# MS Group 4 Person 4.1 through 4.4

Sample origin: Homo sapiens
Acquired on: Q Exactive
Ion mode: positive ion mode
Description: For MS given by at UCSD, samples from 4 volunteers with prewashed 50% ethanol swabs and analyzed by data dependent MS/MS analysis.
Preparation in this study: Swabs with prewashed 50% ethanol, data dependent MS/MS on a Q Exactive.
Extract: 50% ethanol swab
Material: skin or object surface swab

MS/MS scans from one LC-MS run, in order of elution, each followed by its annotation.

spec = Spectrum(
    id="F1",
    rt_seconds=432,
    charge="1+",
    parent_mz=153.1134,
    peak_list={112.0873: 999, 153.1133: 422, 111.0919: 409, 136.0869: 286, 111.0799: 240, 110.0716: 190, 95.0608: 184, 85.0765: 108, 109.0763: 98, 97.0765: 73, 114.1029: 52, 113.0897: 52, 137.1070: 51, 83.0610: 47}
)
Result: The ion is C7H13N4+.
Annotated peaks: 153.1133: C7H13N4+ precursor; 136.0869: C7H10N3+ loss of NH3; 114.1029: C5H12N3+ loss of C2HN; 112.0873: C5H10N3+ loss of C2H3N; 111.0919: C6H11N2+ loss of CH2N2; 110.0716: C5H8N3+ loss of C2H5N; 109.0763: C6H9N2+ loss of CH4N2; 97.0765: C5H9N2+ loss of C2H4N2; 95.0608: C5H7N2+ loss of C2H6N2; 85.0765: C4H9N2+ loss of C3H4N2; 83.0610: C4H7N2+ loss of C3H6N2

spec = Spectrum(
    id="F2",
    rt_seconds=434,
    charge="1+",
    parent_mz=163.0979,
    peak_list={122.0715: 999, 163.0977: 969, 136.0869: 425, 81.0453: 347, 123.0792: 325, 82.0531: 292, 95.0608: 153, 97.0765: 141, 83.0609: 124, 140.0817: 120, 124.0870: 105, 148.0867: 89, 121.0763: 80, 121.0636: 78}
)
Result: The ion is C8H11N4+.
Annotated peaks: 163.0977: C8H11N4+ precursor; 136.0869: C7H10N3+ loss of HCN; 124.0870: C6H10N3+ loss of C2HN; 123.0792: C6H9N3+•; 122.0715: C6H8N3+ loss of C2H3N; 121.0763: C7H9N2+ loss of CH2N2; 97.0765: C5H9N2+ loss of C3H2N2; 95.0608: C5H7N2+ loss of C3H4N2; 83.0609: C4H7N2+ loss of C4H4N2; 81.0453: C4H5N2+ loss of C4H6N2

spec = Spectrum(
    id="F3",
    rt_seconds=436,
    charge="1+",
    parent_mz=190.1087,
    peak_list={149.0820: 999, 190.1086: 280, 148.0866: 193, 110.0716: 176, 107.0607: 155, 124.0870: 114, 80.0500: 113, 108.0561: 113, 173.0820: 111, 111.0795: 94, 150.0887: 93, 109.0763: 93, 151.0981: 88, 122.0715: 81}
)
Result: The ion is C9H12N5+.
Annotated peaks: 190.1086: C9H12N5+ precursor; 173.0820: C9H9N4+ loss of NH3; 151.0981: C7H11N4+ loss of C2HN; 149.0820: C7H9N4+ loss of C2H3N; 148.0866: C8H10N3+ loss of CH2N2; 124.0870: C6H10N3+ loss of C3H2N2; 122.0715: C6H8N3+ loss of C3H4N2; 110.0716: C5H8N3+ loss of C4H4N2; 109.0763: C6H9N2+ loss of C3H3N3; 108.0561: C5H6N3+ loss of C4H6N2; 107.0607: C6H7N2+ loss of C3H5N3; 80.0500: C5H6N+

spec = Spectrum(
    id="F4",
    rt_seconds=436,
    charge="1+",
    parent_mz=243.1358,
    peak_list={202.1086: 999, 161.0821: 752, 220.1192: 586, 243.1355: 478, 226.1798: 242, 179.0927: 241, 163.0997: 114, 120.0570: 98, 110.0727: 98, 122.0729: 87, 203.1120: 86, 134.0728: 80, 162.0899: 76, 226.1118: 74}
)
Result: The ion is C12H15N6+. Another ion of the same compound would help confirm this.
Annotated peaks: 243.1355: C12H15N6+ precursor; 202.1086: C10H12N5+ loss of C2H3N; 161.0821: C8H9N4+ loss of C4H6N2

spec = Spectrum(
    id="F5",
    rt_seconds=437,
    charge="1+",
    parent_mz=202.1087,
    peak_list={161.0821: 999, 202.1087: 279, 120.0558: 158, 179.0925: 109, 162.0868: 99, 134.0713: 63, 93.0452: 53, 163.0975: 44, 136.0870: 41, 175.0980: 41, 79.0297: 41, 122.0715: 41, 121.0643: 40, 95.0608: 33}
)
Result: The ion is C10H12N5+.
Annotated peaks: 202.1087: C10H12N5+ precursor; 175.0980: C9H11N4+ loss of HCN; 163.0975: C8H11N4+ loss of C2HN; 161.0821: C8H9N4+ loss of C2H3N; 136.0870: C7H10N3+ loss of C3H2N2; 134.0713: C7H8N3+ loss of C3H4N2; 122.0715: C6H8N3+ loss of C4H4N2; 120.0558: C6H6N3+ loss of C4H6N2; 93.0452: C5H5N2+; 79.0297: C4H3N2+

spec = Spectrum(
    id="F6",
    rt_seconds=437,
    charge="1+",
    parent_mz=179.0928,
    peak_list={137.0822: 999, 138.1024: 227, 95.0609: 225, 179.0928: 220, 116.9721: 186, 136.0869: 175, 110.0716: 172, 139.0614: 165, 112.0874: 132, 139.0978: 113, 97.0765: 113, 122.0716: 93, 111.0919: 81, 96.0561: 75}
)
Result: The ion is C8H11N4O+.
Annotated peaks: 179.0928: C8H11N4O+ precursor; 139.0614: C5H7N4O+ loss of C3H4; 137.0822: C6H9N4+ loss of C2H2O; 136.0869: C7H10N3+ loss of HNCO; 122.0716: C6H8N3+ loss of C2H3NO; 112.0874: C5H10N3+ loss of C3HNO; 111.0919: C6H11N2+ loss of C2N2O; 110.0716: C5H8N3+ loss of C3H3NO; 97.0765: C5H9N2+ loss of C3H2N2O; 96.0561: C4H6N3+ loss of C4H5NO; 95.0609: C5H7N2+ loss of C3H4N2O

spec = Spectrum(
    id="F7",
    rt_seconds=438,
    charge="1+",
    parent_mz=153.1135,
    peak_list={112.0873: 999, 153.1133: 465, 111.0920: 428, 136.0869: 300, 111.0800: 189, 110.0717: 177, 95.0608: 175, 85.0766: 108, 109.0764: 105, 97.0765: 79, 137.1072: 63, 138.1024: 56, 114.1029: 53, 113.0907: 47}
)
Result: The ion is C7H13N4+.
Annotated peaks: 153.1133: C7H13N4+ precursor; 136.0869: C7H10N3+ loss of NH3; 114.1029: C5H12N3+ loss of C2HN; 112.0873: C5H10N3+ loss of C2H3N; 111.0920: C6H11N2+ loss of CH2N2; 110.0717: C5H8N3+ loss of C2H5N; 109.0764: C6H9N2+ loss of CH4N2; 97.0765: C5H9N2+ loss of C2H4N2; 95.0608: C5H7N2+ loss of C2H6N2; 85.0766: C4H9N2+ loss of C3H4N2

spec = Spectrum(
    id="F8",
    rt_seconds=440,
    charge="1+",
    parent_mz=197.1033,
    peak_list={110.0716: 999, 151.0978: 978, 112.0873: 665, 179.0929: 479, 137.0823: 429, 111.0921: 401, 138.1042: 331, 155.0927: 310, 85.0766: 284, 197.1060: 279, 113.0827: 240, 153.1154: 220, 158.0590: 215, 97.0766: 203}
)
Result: Ion C8H13N4O2+, likely [M+H]+ of C8H12N4O2; structure open.
Ranked candidates for C8H12N4O2 [M+H]+: 2-acetamido-3-(1H-imidazol-5-yl)propanamide, CC(=O)NC(Cc1cnc[nH]1)C(N)=O, p=0.09; N-acetyl-2-amino-3-(1H-imidazol-5-yl)propanamide, CC(=O)NC(=O)C(N)Cc1cnc[nH]1, p=0.06; CC(=N)NC(Cc1cnc[nH]1)C(=O)O (in silico), p=0.03; not listed, p=0.82
Annotated peaks: 197.1060: C8H13N4O2+ precursor; 179.0929: C8H11N4O+ loss of H2O; 155.0927: C6H11N4O+ loss of C2H2O; 151.0978: C7H11N4+ loss of CH2O2; 137.0823: C6H9N4+ loss of C2H4O2; 113.0827: C4H9N4+ loss of C4H4O2; 112.0873: C5H10N3+ loss of C3H3NO2; 111.0921: C6H11N2+ loss of C2H2N2O2; 110.0716: C5H8N3+ loss of C3H5NO2; 97.0766: C5H9N2+; 85.0766: C4H9N2+

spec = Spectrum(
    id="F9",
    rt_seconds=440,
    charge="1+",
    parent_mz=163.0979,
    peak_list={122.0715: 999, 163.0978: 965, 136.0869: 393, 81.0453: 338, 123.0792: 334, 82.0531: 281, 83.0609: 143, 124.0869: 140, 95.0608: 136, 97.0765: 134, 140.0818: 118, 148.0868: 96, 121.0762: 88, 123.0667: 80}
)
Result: The ion is C8H11N4+.
Annotated peaks: 163.0978: C8H11N4+ precursor; 136.0869: C7H10N3+ loss of HCN; 124.0869: C6H10N3+ loss of C2HN; 123.0792: C6H9N3+•; 123.0667: C5H7N4+ loss of C3H4; 122.0715: C6H8N3+ loss of C2H3N; 121.0762: C7H9N2+ loss of CH2N2; 97.0765: C5H9N2+ loss of C3H2N2; 95.0608: C5H7N2+ loss of C3H4N2; 83.0609: C4H7N2+ loss of C4H4N2; 81.0453: C4H5N2+ loss of C4H6N2

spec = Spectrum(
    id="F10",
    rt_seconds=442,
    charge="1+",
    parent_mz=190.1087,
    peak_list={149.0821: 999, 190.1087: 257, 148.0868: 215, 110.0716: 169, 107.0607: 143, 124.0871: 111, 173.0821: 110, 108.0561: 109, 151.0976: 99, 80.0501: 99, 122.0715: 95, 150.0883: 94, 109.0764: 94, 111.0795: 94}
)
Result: The ion is C9H12N5+.
Annotated peaks: 190.1087: C9H12N5+ precursor; 173.0821: C9H9N4+ loss of NH3; 151.0976: C7H11N4+ loss of C2HN; 149.0821: C7H9N4+ loss of C2H3N; 148.0868: C8H10N3+ loss of CH2N2; 124.0871: C6H10N3+ loss of C3H2N2; 122.0715: C6H8N3+ loss of C3H4N2; 110.0716: C5H8N3+ loss of C4H4N2; 109.0764: C6H9N2+ loss of C3H3N3; 108.0561: C5H6N3+ loss of C4H6N2; 107.0607: C6H7N2+ loss of C3H5N3; 80.0501: C5H6N+

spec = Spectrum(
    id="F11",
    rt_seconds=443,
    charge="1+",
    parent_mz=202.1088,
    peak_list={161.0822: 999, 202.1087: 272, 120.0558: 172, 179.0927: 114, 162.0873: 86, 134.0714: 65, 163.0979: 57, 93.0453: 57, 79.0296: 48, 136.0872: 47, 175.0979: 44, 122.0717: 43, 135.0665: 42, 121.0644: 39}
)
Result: The ion is C10H12N5+.
Annotated peaks: 202.1087: C10H12N5+ precursor; 175.0979: C9H11N4+ loss of HCN; 163.0979: C8H11N4+ loss of C2HN; 161.0822: C8H9N4+ loss of C2H3N; 136.0872: C7H10N3+ loss of C3H2N2; 135.0665: C6H7N4+ loss of C4H5N; 134.0714: C7H8N3+ loss of C3H4N2; 122.0717: C6H8N3+ loss of C4H4N2; 120.0558: C6H6N3+ loss of C4H6N2; 93.0453: C5H5N2+; 79.0296: C4H3N2+

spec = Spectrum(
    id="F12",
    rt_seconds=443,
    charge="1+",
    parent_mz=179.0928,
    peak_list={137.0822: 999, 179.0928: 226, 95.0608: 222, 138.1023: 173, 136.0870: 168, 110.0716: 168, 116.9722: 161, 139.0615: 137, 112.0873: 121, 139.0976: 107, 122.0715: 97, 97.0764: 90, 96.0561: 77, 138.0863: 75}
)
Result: The ion is C8H11N4O+.
Annotated peaks: 179.0928: C8H11N4O+ precursor; 139.0615: C5H7N4O+ loss of C3H4; 137.0822: C6H9N4+ loss of C2H2O; 136.0870: C7H10N3+ loss of HNCO; 122.0715: C6H8N3+ loss of C2H3NO; 112.0873: C5H10N3+ loss of C3HNO; 110.0716: C5H8N3+ loss of C3H3NO; 97.0764: C5H9N2+ loss of C3H2N2O; 96.0561: C4H6N3+ loss of C4H5NO; 95.0608: C5H7N2+ loss of C3H4N2O

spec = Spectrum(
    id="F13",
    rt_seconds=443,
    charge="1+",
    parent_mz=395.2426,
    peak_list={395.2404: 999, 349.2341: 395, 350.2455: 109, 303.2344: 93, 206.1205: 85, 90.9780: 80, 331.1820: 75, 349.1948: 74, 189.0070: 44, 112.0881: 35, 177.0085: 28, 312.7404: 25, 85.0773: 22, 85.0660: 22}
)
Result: No annotation.

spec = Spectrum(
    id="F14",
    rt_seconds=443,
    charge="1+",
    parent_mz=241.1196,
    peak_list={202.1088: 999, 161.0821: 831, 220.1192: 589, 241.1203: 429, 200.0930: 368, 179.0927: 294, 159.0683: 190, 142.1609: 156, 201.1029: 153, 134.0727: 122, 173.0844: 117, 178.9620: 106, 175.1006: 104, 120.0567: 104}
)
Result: No confident match or formula.

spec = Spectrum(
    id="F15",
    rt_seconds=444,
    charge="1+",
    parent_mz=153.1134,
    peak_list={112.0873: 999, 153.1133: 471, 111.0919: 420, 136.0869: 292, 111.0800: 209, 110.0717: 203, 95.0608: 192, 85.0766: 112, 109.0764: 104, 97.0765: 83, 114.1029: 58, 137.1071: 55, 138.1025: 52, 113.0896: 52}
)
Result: The ion is C7H13N4+.
Annotated peaks: 153.1133: C7H13N4+ precursor; 136.0869: C7H10N3+ loss of NH3; 114.1029: C5H12N3+ loss of C2HN; 112.0873: C5H10N3+ loss of C2H3N; 111.0919: C6H11N2+ loss of CH2N2; 110.0717: C5H8N3+ loss of C2H5N; 109.0764: C6H9N2+ loss of CH4N2; 97.0765: C5H9N2+ loss of C2H4N2; 95.0608: C5H7N2+ loss of C2H6N2; 85.0766: C4H9N2+ loss of C3H4N2

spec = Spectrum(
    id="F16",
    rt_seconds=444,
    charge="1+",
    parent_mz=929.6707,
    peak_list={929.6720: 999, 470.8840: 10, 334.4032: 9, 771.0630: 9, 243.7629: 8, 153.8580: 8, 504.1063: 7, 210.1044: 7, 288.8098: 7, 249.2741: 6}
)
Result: Not annotated.

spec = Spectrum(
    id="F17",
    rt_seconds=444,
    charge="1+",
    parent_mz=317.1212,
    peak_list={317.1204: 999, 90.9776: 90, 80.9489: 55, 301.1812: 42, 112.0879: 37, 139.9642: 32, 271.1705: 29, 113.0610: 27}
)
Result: Unassigned.

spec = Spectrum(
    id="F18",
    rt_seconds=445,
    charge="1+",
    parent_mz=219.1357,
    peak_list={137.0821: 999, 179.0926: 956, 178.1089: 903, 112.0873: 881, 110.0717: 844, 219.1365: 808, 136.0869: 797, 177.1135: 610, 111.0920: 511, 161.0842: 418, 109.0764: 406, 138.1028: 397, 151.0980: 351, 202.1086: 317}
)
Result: The ion is C10H15N6+.
Annotated peaks: 219.1365: C10H15N6+ precursor; 202.1086: C10H12N5+ loss of NH3; 178.1089: C8H12N5+ loss of C2H3N; 151.0980: C7H11N4+ loss of C3H4N2; 138.1028: C7H12N3+ loss of C3H3N3; 137.0821: C6H9N4+ loss of C4H6N2; 136.0869: C7H10N3+ loss of C3H5N3; 112.0873: C5H10N3+; 111.0920: C6H11N2+; 110.0717: C5H8N3+; 109.0764: C6H9N2+

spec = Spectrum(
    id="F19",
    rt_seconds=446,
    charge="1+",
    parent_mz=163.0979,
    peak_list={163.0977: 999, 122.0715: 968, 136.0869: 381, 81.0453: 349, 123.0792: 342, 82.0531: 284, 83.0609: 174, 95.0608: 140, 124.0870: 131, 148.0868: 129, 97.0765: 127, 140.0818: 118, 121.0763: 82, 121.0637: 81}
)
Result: The ion is C8H11N4+.
Annotated peaks: 163.0977: C8H11N4+ precursor; 136.0869: C7H10N3+ loss of HCN; 124.0870: C6H10N3+ loss of C2HN; 123.0792: C6H9N3+•; 122.0715: C6H8N3+ loss of C2H3N; 121.0763: C7H9N2+ loss of CH2N2; 97.0765: C5H9N2+ loss of C3H2N2; 95.0608: C5H7N2+ loss of C3H4N2; 83.0609: C4H7N2+ loss of C4H4N2; 81.0453: C4H5N2+ loss of C4H6N2

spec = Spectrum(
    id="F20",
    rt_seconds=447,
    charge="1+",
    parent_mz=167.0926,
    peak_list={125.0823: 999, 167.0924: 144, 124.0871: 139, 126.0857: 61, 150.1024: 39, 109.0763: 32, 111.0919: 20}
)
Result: Ion C7H11N4O+, likely [M+H]+ of C7H10N4O; structure open. Class: Organonitrogen compounds.
Ranked candidates for C7H10N4O [M+H]+: CC(=O)Nc1nc(C)nc(C)n1 (in silico), p=0.06; CC(=O)Nc1nnc(C)c(C)n1 (in silico), p=0.05; N-[6-(methylamino)pyrimidin-4-yl]acetamide, CNc1cc(NC(C)=O)ncn1, p=0.04; not listed, p=0.85
Annotated peaks: 167.0924: C7H11N4O+ precursor; 125.0823: C5H9N4+ loss of C2H2O; 124.0871: C6H10N3+ loss of HNCO

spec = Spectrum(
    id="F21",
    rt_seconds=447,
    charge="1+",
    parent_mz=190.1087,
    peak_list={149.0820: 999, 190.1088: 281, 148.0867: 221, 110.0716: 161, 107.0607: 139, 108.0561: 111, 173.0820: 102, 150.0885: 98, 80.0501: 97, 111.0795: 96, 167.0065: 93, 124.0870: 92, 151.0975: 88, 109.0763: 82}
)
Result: The ion is C9H12N5+.
Annotated peaks: 190.1088: C9H12N5+ precursor; 173.0820: C9H9N4+ loss of NH3; 151.0975: C7H11N4+ loss of C2HN; 149.0820: C7H9N4+ loss of C2H3N; 148.0867: C8H10N3+ loss of CH2N2; 124.0870: C6H10N3+ loss of C3H2N2; 110.0716: C5H8N3+ loss of C4H4N2; 109.0763: C6H9N2+ loss of C3H3N3; 108.0561: C5H6N3+ loss of C4H6N2; 107.0607: C6H7N2+ loss of C3H5N3; 80.0501: C5H6N+

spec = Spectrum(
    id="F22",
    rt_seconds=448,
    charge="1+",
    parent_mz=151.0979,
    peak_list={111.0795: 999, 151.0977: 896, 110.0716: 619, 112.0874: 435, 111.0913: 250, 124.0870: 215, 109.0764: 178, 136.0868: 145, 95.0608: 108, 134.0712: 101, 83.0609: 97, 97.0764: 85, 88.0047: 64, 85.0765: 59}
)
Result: The ion is C7H11N4+. May be an in-source fragment.
Annotated peaks: 151.0977: C7H11N4+ precursor; 134.0712: C7H8N3+ loss of NH3; 124.0870: C6H10N3+ loss of HCN; 112.0874: C5H10N3+ loss of C2HN; 111.0913: C6H11N2+ loss of CN2; 110.0716: C5H8N3+ loss of C2H3N; 109.0764: C6H9N2+ loss of CH2N2; 97.0764: C5H9N2+ loss of C2H2N2; 95.0608: C5H7N2+ loss of C2H4N2; 85.0765: C4H9N2+ loss of C3H2N2; 83.0609: C4H7N2+ loss of C3H4N2

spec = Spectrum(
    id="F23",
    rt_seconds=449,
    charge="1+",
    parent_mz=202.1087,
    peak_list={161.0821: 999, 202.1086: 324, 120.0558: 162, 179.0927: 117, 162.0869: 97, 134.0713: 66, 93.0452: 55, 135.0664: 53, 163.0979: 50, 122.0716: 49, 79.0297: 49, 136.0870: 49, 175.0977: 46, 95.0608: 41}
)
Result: The ion is C10H12N5+.
Annotated peaks: 202.1086: C10H12N5+ precursor; 175.0977: C9H11N4+ loss of HCN; 163.0979: C8H11N4+ loss of C2HN; 161.0821: C8H9N4+ loss of C2H3N; 136.0870: C7H10N3+ loss of C3H2N2; 135.0664: C6H7N4+ loss of C4H5N; 134.0713: C7H8N3+ loss of C3H4N2; 122.0716: C6H8N3+ loss of C4H4N2; 120.0558: C6H6N3+ loss of C4H6N2; 95.0608: C5H7N2+; 93.0452: C5H5N2+; 79.0297: C4H3N2+

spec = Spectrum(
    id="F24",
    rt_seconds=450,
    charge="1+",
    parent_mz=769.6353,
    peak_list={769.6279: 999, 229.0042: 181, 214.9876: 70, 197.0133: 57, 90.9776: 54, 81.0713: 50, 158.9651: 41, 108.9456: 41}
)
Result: Unknown.

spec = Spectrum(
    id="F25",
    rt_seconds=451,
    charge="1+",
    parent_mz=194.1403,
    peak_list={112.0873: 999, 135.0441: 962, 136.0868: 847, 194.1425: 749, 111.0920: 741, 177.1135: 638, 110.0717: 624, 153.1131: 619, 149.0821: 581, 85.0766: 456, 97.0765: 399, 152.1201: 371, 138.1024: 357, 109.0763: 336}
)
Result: The ion is C9H16N5+.
Annotated peaks: 194.1425: C9H16N5+ precursor; 153.1131: C7H13N4+ loss of C2H3N; 149.0821: C7H9N4+ loss of C2H7N; 138.1024: C7H12N3+ loss of C2H4N2; 136.0868: C7H10N3+ loss of C2H6N2; 112.0873: C5H10N3+ loss of C4H6N2; 111.0920: C6H11N2+ loss of C3H5N3; 110.0717: C5H8N3+ loss of C4H8N2; 109.0763: C6H9N2+ loss of C3H7N3; 97.0765: C5H9N2+ loss of C4H7N3; 85.0766: C4H9N2+

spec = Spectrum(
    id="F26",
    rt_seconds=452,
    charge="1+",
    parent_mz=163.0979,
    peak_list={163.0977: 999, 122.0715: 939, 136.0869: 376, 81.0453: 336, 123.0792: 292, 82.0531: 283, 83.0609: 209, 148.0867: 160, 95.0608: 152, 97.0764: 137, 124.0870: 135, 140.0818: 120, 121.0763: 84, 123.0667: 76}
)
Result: The ion is C8H11N4+.
Annotated peaks: 163.0977: C8H11N4+ precursor; 136.0869: C7H10N3+ loss of HCN; 124.0870: C6H10N3+ loss of C2HN; 123.0792: C6H9N3+•; 123.0667: C5H7N4+ loss of C3H4; 122.0715: C6H8N3+ loss of C2H3N; 121.0763: C7H9N2+ loss of CH2N2; 97.0764: C5H9N2+ loss of C3H2N2; 95.0608: C5H7N2+ loss of C3H4N2; 83.0609: C4H7N2+ loss of C4H4N2; 81.0453: C4H5N2+ loss of C4H6N2

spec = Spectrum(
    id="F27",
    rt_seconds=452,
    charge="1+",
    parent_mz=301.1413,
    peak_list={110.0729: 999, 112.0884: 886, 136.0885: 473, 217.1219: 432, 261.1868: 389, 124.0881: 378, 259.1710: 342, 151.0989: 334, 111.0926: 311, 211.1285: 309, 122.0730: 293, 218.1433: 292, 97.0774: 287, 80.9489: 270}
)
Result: No confident match or formula.

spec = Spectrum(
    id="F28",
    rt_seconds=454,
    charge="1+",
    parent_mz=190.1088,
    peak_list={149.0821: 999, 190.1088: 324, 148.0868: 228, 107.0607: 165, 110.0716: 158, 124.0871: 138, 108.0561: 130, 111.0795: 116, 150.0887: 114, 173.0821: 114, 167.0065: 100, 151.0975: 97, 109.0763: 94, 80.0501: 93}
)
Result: The ion is C9H12N5+.
Annotated peaks: 190.1088: C9H12N5+ precursor; 173.0821: C9H9N4+ loss of NH3; 151.0975: C7H11N4+ loss of C2HN; 149.0821: C7H9N4+ loss of C2H3N; 148.0868: C8H10N3+ loss of CH2N2; 124.0871: C6H10N3+ loss of C3H2N2; 110.0716: C5H8N3+ loss of C4H4N2; 109.0763: C6H9N2+ loss of C3H3N3; 108.0561: C5H6N3+ loss of C4H6N2; 107.0607: C6H7N2+ loss of C3H5N3; 80.0501: C5H6N+

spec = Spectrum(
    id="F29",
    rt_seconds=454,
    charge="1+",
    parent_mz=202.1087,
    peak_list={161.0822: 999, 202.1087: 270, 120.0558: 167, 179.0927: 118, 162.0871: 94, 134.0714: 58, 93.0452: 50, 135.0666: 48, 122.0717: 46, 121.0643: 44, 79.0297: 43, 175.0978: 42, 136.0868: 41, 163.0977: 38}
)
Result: The ion is C10H12N5+.
Annotated peaks: 202.1087: C10H12N5+ precursor; 175.0978: C9H11N4+ loss of HCN; 161.0822: C8H9N4+ loss of C2H3N; 136.0868: C7H10N3+ loss of C3H2N2; 135.0666: C6H7N4+ loss of C4H5N; 134.0714: C7H8N3+ loss of C3H4N2; 122.0717: C6H8N3+ loss of C4H4N2; 120.0558: C6H6N3+ loss of C4H6N2; 93.0452: C5H5N2+; 79.0297: C4H3N2+

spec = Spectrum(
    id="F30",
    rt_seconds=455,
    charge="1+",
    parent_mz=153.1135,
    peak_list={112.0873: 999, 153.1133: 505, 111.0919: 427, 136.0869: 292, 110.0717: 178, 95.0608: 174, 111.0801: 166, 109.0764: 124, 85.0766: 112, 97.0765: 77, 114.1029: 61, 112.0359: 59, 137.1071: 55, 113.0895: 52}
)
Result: The ion is C7H13N4+.
Annotated peaks: 153.1133: C7H13N4+ precursor; 136.0869: C7H10N3+ loss of NH3; 114.1029: C5H12N3+ loss of C2HN; 112.0873: C5H10N3+ loss of C2H3N; 111.0919: C6H11N2+ loss of CH2N2; 110.0717: C5H8N3+ loss of C2H5N; 109.0764: C6H9N2+ loss of CH4N2; 97.0765: C5H9N2+ loss of C2H4N2; 95.0608: C5H7N2+ loss of C2H6N2; 85.0766: C4H9N2+ loss of C3H4N2

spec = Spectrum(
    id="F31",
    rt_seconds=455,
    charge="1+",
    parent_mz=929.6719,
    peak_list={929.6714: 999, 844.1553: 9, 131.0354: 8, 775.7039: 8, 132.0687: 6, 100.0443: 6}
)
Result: Unknown.

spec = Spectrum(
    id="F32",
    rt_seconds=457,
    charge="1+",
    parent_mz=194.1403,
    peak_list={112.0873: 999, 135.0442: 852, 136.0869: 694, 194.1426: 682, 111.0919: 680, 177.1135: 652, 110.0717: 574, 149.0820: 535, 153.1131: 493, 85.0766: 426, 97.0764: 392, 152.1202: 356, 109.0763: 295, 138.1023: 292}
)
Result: The ion is C9H16N5+.
Annotated peaks: 194.1426: C9H16N5+ precursor; 153.1131: C7H13N4+ loss of C2H3N; 149.0820: C7H9N4+ loss of C2H7N; 138.1023: C7H12N3+ loss of C2H4N2; 136.0869: C7H10N3+ loss of C2H6N2; 112.0873: C5H10N3+ loss of C4H6N2; 111.0919: C6H11N2+ loss of C3H5N3; 110.0717: C5H8N3+ loss of C4H8N2; 109.0763: C6H9N2+ loss of C3H7N3; 97.0764: C5H9N2+ loss of C4H7N3; 85.0766: C4H9N2+

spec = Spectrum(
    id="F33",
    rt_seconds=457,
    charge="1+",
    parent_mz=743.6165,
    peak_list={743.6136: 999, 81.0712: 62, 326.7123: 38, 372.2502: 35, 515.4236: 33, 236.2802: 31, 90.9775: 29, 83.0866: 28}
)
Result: Not annotated.
